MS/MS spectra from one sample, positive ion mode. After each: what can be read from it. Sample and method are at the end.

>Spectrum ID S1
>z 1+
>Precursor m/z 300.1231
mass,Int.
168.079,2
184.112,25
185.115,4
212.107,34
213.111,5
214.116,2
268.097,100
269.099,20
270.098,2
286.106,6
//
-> Likely formula C17H17NO4 ([M+H]+, ion C17H18NO4+). Confidence 0.99. Elutes at 330 s.
Assigned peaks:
184.112 C13H14N+
212.107 C14H14NO+
268.097 C16H14NO3+
286.106 C16H16NO4+
Candidates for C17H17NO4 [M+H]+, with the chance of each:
COC(=O)c1cc2cc3c4c(c2oc1=O)CCCN4CCC3 (in silico), p=20%
other, p=80%

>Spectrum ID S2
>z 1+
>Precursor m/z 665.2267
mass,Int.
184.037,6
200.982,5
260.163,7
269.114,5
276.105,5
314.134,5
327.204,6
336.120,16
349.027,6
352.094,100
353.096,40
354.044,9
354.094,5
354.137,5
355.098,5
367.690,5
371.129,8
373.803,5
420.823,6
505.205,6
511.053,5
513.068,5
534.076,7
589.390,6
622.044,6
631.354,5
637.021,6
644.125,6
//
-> The ion is C36H38KN2O8+. This ion alone may not settle the call. Confidence 0.92. Elutes at 357 s.
Assigned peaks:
184.037 C6H11KNO3+
260.163 C16H22NO2+
314.134 C13H25KNO5+
352.094 C18H19KNO4+
355.098 C23H15O4+
511.053 C25H16KN2O8+
513.068 C25H18KN2O8+

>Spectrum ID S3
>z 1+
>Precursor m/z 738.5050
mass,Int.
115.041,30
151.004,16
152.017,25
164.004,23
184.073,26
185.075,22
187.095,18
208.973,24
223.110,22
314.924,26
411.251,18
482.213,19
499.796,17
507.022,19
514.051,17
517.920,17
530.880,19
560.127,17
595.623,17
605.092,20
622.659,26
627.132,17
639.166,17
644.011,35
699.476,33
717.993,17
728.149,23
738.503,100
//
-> Formula only (level 4): ion C41H73NO8P+; adduct uncertain. Elutes at 371 s.
Assigned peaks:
184.073 C5H15NO4P+
411.251 C19H40O7P+
738.503 precursor

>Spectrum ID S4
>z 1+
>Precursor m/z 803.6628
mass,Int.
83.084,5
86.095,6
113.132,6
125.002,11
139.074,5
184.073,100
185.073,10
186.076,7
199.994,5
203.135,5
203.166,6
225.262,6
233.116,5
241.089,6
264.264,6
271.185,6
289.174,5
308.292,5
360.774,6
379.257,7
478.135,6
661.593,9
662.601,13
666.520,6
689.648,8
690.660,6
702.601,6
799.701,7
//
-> The ion is C45H92N2O7P+. Confidence 0.96. Elutes at 581 s.
Assigned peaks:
113.132 C8H17+
139.074 C8H11O2+
184.073 C5H15NO4P+
199.994 C3H7NO7P+
233.116 C14H17O3+

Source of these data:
Mass spectrometer: maXis
Study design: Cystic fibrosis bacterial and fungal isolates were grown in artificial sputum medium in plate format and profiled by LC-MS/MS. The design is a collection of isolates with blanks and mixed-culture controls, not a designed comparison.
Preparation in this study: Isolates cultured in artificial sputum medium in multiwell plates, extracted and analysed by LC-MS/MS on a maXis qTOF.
Sample metadata: run type: pooled QC
Dataset: CF Strains ASM Media
Keywords: Cystic Fibrosis, isolates, pathogen
